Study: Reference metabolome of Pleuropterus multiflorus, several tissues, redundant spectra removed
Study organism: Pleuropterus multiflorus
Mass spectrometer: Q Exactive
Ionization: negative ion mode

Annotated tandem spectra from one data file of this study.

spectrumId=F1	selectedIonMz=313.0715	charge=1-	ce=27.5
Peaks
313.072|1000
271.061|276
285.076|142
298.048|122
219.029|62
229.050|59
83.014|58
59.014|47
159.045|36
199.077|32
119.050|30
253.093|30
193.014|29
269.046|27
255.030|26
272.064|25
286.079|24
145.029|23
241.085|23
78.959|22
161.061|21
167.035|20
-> Ion C17H13O6-, likely [M-H]- of C17H14O6; structure open. Estimated probability 0.99.
Fragment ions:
- 59.014 = C2H3O2-
- 83.014 = C4H3O2-
- 119.050 = C8H7O-
- 145.029 = C9H5O2-
- 159.045 = C10H7O2-
- 161.061 = C10H9O2-
- 167.035 = C8H7O4-
- 193.014 = C9H5O5-
- 199.077 = C13H11O2-
- 229.050 = C13H9O4- loss of C4H4O2
- 269.046 = C15H9O5- loss of C2H4O
- 271.061 = C15H11O5- loss of C2H2O
- 298.048 = C16H10O6-•
- 313.072 = C17H13O6- (precursor)

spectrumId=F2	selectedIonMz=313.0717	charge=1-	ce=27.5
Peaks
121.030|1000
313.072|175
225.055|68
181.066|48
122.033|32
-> Ion C17H13O6-, likely [M-H]- of C17H14O6; structure open. Estimated probability 0.98.
Fragment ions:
- 121.030 = C7H5O2-
- 181.066 = C13H9O-
- 225.055 = C14H9O3- loss of C3H4O3
- 313.072 = C17H13O6- (precursor)

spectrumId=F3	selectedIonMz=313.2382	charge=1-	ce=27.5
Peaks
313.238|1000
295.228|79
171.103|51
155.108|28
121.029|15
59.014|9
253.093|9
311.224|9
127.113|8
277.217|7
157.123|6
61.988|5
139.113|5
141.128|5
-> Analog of FA 18:2;O; mass difference +18.0106, +H2O. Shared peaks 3, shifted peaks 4. Ion formula C18H33O4-. The link is tentative.
Fragment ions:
- 127.113 = C8H15O-
- 141.128 = C9H17O-
- 155.108 = C9H15O2-
- 171.103 = C9H15O3-
- 277.217 = C18H29O2- loss of 2 H2O
- 295.228 = C18H31O3- loss of H2O
- 313.238 = C18H33O4- (precursor)

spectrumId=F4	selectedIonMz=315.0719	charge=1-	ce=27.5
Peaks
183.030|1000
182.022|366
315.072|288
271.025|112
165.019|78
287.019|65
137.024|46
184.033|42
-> Ion C13H15O9-, likely [M-H]- of C13H16O9; structure open. Likely class: Organooxygen compounds. Estimated probability 0.99.
Fragment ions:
- 137.024 = C7H5O3-
- 165.019 = C8H5O4-
- 182.022 = C8H6O5-•
- 183.030 = C8H7O5-
- 315.072 = C13H15O9- (precursor)

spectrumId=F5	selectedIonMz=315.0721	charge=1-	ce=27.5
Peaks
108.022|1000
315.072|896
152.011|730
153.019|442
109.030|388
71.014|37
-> Ion C13H15O9-, likely [M-H]- of C13H16O9; structure open. Likely class: Organooxygen compounds. Estimated probability 1.00.
Ranked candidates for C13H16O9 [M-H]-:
- 0.15 gentisic acid 5-O-beta-glucoside, O=C(O)c1cc(OC2OC(CO)C(O)C(O)C2O)ccc1O
- 0.04 Protocatechuic acid 4-O-beta-glucoside, O=C(O)c1ccc(OC2OC(CO)C(O)C(O)C2O)c(O)c1
- 0.03 2,3-dihydroxybenzoic acid 3-O-glucoside, O=C(O)c1cccc(OC2OC(CO)C(O)C(O)C2O)c1O
- 0.03 2,5-dihydroxybenzoic acid 2-O-glucoside, O=C(O)c1cc(O)ccc1OC1OC(CO)C(O)C(O)C1O
- 0.75 none of these
Fragment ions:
- 108.022 = C6H4O2-•
- 109.030 = C6H5O2-
- 152.011 = C7H4O4-•
- 153.019 = C7H5O4-
- 315.072 = C13H15O9- (precursor)

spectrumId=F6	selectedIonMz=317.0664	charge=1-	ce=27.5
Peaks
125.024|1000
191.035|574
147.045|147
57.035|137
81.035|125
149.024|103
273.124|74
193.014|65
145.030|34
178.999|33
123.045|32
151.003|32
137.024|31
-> Level 3: related to the [M-H]- ion of 2-(2,6-dihydroxyphenyl)-3,5,7-trihydroxy-2,3-dihydrochromen-4-one, O=C1c2c(O)cc(O)cc2OC(c2c(O)cccc2O)C1O, with +CH2 (+14.0157 Da). (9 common, 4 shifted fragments) That gives C16H14O7 ([M-H]-). The link is tentative.
Fragment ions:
- 57.035 = C3H5O-
- 81.035 = C5H5O-
- 123.045 = C7H7O2-
- 125.024 = C6H5O3-
- 147.045 = C9H7O2-
- 149.024 = C8H5O3-
- 191.035 = C10H7O4-

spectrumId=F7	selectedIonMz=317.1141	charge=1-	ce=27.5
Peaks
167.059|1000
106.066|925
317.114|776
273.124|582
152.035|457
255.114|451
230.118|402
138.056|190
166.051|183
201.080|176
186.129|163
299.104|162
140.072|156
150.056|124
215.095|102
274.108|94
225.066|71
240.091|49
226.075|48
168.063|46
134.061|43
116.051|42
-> Ion C16H17N2O5-, likely [M-H]- of C16H18N2O5; structure open. Estimated probability 0.90.
Fragment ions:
- 106.066 = C7H8N-
- 116.051 = C8H6N-
- 134.061 = C8H8NO-
- 138.056 = C7H8NO2-
- 140.072 = C7H10NO2-
- 150.056 = C8H8NO2-
- 152.035 = C7H6NO3-
- 166.051 = C8H8NO3-
- 167.059 = C8H9NO3-•
- 186.129 = C13H16N-
- 201.080 = C12H11NO2-•
- 215.095 = C13H13NO2-•
- 230.118 = C14H16NO2- loss of C2HNO3
- 255.114 = C15H15N2O2- loss of CH2O3
- 273.124 = C15H17N2O3- loss of CO2
- 299.104 = C16H15N2O4- loss of H2O
- 317.114 = C16H17N2O5- (precursor)

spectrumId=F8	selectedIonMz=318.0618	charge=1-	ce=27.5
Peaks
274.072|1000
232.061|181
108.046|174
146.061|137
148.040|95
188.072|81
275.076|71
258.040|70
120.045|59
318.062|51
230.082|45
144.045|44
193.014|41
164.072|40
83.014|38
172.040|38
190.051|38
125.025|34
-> Ion C15H12NO7-, likely [M-H]- of C15H13NO7; structure open. Estimated probability 0.86.
Fragment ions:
- 108.046 = C6H6NO-
- 120.045 = C7H6NO-
- 144.045 = C9H6NO-
- 146.061 = C9H8NO-
- 148.040 = C8H6NO2-
- 188.072 = C11H10NO2-
- 193.014 = C9H5O5-
- 230.082 = C13H12NO3- loss of C2O4
- 232.061 = C12H10NO4- loss of C3H2O3
- 258.040 = C13H8NO5- loss of C2H4O2
- 274.072 = C14H12NO5- loss of CO2
- 318.062 = C15H12NO7- (precursor)

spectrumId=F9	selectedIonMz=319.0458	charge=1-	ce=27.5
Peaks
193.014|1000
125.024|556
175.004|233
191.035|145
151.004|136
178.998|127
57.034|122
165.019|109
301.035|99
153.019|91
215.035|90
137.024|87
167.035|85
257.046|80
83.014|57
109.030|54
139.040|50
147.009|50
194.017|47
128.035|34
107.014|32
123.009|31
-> The ion is C15H11O8-. Estimated probability 1.00.
Fragment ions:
- 57.034 = C3H5O-
- 83.014 = C4H3O2-
- 109.030 = C6H5O2-
- 125.024 = C6H5O3-
- 137.024 = C7H5O3-
- 139.040 = C7H7O3-
- 153.019 = C7H5O4-
- 165.019 = C8H5O4-
- 167.035 = C8H7O4-
- 191.035 = C10H7O4-
- 193.014 = C9H5O5-
- 215.035 = C12H7O4-
- 257.046 = C14H9O5- loss of CH2O3
- 301.035 = C15H9O7- loss of H2O

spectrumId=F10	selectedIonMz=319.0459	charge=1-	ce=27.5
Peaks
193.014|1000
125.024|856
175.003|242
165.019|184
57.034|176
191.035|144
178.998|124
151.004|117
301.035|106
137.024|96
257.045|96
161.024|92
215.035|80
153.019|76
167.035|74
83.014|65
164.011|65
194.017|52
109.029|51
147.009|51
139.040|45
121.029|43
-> The ion is C15H11O8-. Estimated probability 1.00.
Fragment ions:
- 57.034 = C3H5O-
- 83.014 = C4H3O2-
- 109.029 = C6H5O2-
- 121.029 = C7H5O2-
- 125.024 = C6H5O3-
- 137.024 = C7H5O3-
- 139.040 = C7H7O3-
- 153.019 = C7H5O4-
- 161.024 = C9H5O3-
- 165.019 = C8H5O4-
- 167.035 = C8H7O4-
- 191.035 = C10H7O4-
- 193.014 = C9H5O5-
- 215.035 = C12H7O4-
- 301.035 = C15H9O7- loss of H2O

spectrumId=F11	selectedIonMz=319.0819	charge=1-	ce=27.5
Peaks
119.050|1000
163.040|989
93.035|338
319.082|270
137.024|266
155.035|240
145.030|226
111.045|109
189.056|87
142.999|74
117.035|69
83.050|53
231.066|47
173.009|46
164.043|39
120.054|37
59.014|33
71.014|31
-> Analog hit: Dattelic acid | O=C(C=Cc1ccc(O)c(O)c1)OC1CC(C(=O)O)=CC(O)C1O | [M-H]- | delta -15.9949 | -O. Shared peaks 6, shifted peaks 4. Likely C16H16O7, observed as [M-H]-. Probably one oxygen fewer (a deoxy form); the site is not known. The scaffold is a hypothesis.
Fragment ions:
- 83.050 = C5H7O-
- 93.035 = C6H5O-
- 111.045 = C6H7O2-
- 117.035 = C8H5O-
- 119.050 = C8H7O-
- 137.024 = C7H5O3-
- 145.030 = C9H5O2-
- 155.035 = C7H7O4-
- 163.040 = C9H7O3-
- 319.082 = C16H15O7- (precursor)

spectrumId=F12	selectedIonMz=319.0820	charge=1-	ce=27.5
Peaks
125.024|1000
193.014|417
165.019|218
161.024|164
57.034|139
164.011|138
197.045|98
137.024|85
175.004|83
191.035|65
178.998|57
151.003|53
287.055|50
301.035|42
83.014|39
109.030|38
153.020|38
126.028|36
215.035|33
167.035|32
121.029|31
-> Ion C16H15O7-, likely [M-H]- of C16H16O7; structure open. Estimated probability 0.95.
Ranked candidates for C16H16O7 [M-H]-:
- 0.19 COC1(O)Cc2c(O)cc(O)cc2OC1c1ccc(O)c(O)c1
- 0.17 COC1(c2ccc(O)c(O)c2)Oc2cc(O)cc(O)c2CC1O
- 0.04 COC1(O)c2ccc(O)cc2OC(c2ccc(O)c(O)c2)C1O
- 0.60 none of these
Fragment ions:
- 57.034 = C3H5O-
- 125.024 = C6H5O3-
- 137.024 = C7H5O3-
- 161.024 = C9H5O3-
- 165.019 = C8H5O4-
- 191.035 = C10H7O4-
- 193.014 = C9H5O5-
- 197.045 = C9H9O5-

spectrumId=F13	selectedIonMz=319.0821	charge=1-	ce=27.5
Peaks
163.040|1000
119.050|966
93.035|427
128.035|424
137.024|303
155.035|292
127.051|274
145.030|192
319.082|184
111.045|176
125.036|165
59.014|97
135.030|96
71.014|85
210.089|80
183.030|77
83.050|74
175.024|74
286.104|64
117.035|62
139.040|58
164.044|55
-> The ion is C16H15O7-. Likely class: Cinnamic acids and derivatives. Estimated probability 1.00.
Fragment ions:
- 59.014 = C2H3O2-
- 71.014 = C3H3O2-
- 83.050 = C5H7O-
- 93.035 = C6H5O-
- 111.045 = C6H7O2-
- 117.035 = C8H5O-
- 119.050 = C8H7O-
- 135.030 = C4H7O5-
- 137.024 = C7H5O3-
- 139.040 = C7H7O3-
- 145.030 = C9H5O2-
- 155.035 = C7H7O4-
- 163.040 = C9H7O3-
- 175.024 = C6H7O6-
- 183.030 = C8H7O5-
- 319.082 = C16H15O7- (precursor)

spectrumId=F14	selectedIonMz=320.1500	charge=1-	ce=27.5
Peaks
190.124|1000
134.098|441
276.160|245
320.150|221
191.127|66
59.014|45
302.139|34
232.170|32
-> Ion C17H22NO5-, likely [M-H]- of C17H23NO5; structure open. Likely class: Carboxylic acids and derivatives. Estimated probability 0.99.
Fragment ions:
- 59.014 = C2H3O2-
- 134.098 = C9H12N-
- 190.124 = C12H16NO-
- 276.160 = C16H22NO3- loss of CO2
- 320.150 = C17H22NO5- (precursor)

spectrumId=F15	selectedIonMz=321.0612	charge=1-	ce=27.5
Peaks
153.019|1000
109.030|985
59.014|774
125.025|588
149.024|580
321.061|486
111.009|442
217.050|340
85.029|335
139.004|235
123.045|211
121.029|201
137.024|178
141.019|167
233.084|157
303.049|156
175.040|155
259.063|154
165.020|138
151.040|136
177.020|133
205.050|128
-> The ion is C15H13O8-. Estimated probability 1.00.
Fragment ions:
- 59.014 = C2H3O2-
- 85.029 = C4H5O2-
- 109.030 = C6H5O2-
- 111.009 = C5H3O3-
- 121.029 = C7H5O2-
- 123.045 = C7H7O2-
- 125.025 = C6H5O3-
- 137.024 = C7H5O3-
- 141.019 = C6H5O4-
- 149.024 = C8H5O3-
- 151.040 = C8H7O3-
- 153.019 = C7H5O4-
- 165.020 = C8H5O4-
- 175.040 = C10H7O3-
- 177.020 = C9H5O4-
- 217.050 = C12H9O4-
- 259.063 = C14H11O5- loss of CH2O3
- 321.061 = C15H13O8- (precursor)

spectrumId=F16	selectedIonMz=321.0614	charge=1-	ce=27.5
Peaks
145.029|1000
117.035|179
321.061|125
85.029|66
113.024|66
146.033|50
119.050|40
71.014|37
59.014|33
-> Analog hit: 4-Methylumbelliferyl glucuronide | Cc1cc(=O)oc2cc(OC3OC(C(=O)O)C(O)C(O)C3O)ccc12 | [M-H]- | delta -30.0106 | -CH2O. 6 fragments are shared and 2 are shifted. That gives C15H14O8 ([M-H]-). Treat the relationship as a lead only.
Fragment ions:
- 59.014 = C2H3O2-
- 71.014 = C3H3O2-
- 85.029 = C4H5O2-
- 113.024 = C5H5O3-
- 117.035 = C8H5O-
- 119.050 = C8H7O-
- 145.029 = C9H5O2-
- 321.061 = C15H13O8- (precursor)

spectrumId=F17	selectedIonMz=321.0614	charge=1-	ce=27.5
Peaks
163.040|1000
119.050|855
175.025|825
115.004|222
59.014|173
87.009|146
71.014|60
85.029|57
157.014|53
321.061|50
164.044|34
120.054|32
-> The ion is C15H13O8-. Likely class: Cinnamic acids and derivatives. Estimated probability 1.00.
Fragment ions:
- 59.014 = C2H3O2-
- 71.014 = C3H3O2-
- 85.029 = C4H5O2-
- 87.009 = C3H3O3-
- 115.004 = C4H3O4-
- 119.050 = C8H7O-
- 157.014 = C6H5O5-
- 163.040 = C9H7O3-
- 175.025 = C6H7O6-
- 321.061 = C15H13O8- (precursor)

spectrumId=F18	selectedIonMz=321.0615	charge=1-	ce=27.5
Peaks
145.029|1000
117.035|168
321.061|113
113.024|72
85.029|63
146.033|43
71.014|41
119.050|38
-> Level 3: related to the [M-H]- ion of 4-Methylumbelliferyl glucuronide, Cc1cc(=O)oc2cc(OC3OC(C(=O)O)C(O)C(O)C3O)ccc12, with -CH2O (-30.0106 Da). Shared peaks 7, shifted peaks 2. So [M-H]- of C15H14O8. The formula is firmer than the structure.
Fragment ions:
- 71.014 = C3H3O2-
- 85.029 = C4H5O2-
- 113.024 = C5H5O3-
- 117.035 = C8H5O-
- 119.050 = C8H7O-
- 145.029 = C9H5O2-
- 321.061 = C15H13O8- (precursor)

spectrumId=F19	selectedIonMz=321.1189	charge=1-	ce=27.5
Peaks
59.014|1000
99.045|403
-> The ion is C13H21O9-. Estimated probability 0.96.
Fragment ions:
- 59.014 = C2H3O2-
- 99.045 = C5H7O2-

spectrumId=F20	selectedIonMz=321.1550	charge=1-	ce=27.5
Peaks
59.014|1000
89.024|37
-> Ion C14H25O8-, likely [M-H]- of C14H26O8; structure open. Estimated probability 0.72.
Fragment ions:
- 59.014 = C2H3O2-

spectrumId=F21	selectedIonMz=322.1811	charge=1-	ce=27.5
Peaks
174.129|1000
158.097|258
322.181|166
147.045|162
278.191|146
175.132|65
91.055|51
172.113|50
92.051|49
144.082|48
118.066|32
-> Ion C21H24NO2-, likely [M-H]- of C21H25NO2; structure open. Estimated probability 0.98.
Fragment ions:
- 91.055 = C7H7-
- 92.051 = C6H6N-
- 144.082 = C10H10N-
- 147.045 = C9H7O2-
- 158.097 = C11H12N-
- 172.113 = C12H14N-
- 174.129 = C12H16N-
- 278.191 = C20H24N- loss of CO2
- 322.181 = C21H24NO2- (precursor)

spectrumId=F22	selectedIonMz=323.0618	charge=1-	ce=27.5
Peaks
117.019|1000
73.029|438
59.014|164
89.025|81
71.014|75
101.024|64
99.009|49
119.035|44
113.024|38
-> The ion is C11H15O11-. Estimated probability 1.00.
Fragment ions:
- 59.014 = C2H3O2-
- 71.014 = C3H3O2-
- 73.029 = C3H5O2-
- 89.025 = C3H5O3-
- 99.009 = C4H3O3-
- 101.024 = C4H5O3-
- 117.019 = C4H5O4-
- 119.035 = C4H7O4-

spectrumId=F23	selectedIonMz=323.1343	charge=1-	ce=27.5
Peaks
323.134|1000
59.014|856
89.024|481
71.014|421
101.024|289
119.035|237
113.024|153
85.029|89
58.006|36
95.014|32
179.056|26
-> The ion is C13H23O9-. Estimated probability 1.00.
Fragment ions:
- 59.014 = C2H3O2-
- 71.014 = C3H3O2-
- 85.029 = C4H5O2-
- 89.024 = C3H5O3-
- 101.024 = C4H5O3-
- 113.024 = C5H5O3-
- 119.035 = C4H7O4-
- 323.134 = C13H23O9- (precursor)

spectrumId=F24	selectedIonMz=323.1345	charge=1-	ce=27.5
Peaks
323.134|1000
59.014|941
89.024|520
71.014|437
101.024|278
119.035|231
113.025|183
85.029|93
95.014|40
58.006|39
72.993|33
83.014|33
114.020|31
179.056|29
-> Ion C13H23O9-, likely [M-H]- of C13H24O9; structure open. Estimated probability 0.97.
Fragment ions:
- 59.014 = C2H3O2-
- 71.014 = C3H3O2-
- 85.029 = C4H5O2-
- 89.024 = C3H5O3-
- 95.014 = C5H3O2-
- 101.024 = C4H5O3-
- 113.025 = C5H5O3-
- 119.035 = C4H7O4-
- 323.134 = C13H23O9- (precursor)

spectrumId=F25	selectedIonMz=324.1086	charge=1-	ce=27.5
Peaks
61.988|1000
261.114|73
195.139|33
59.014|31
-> Tentative composition C15H18NO7-. Estimated probability 0.71.
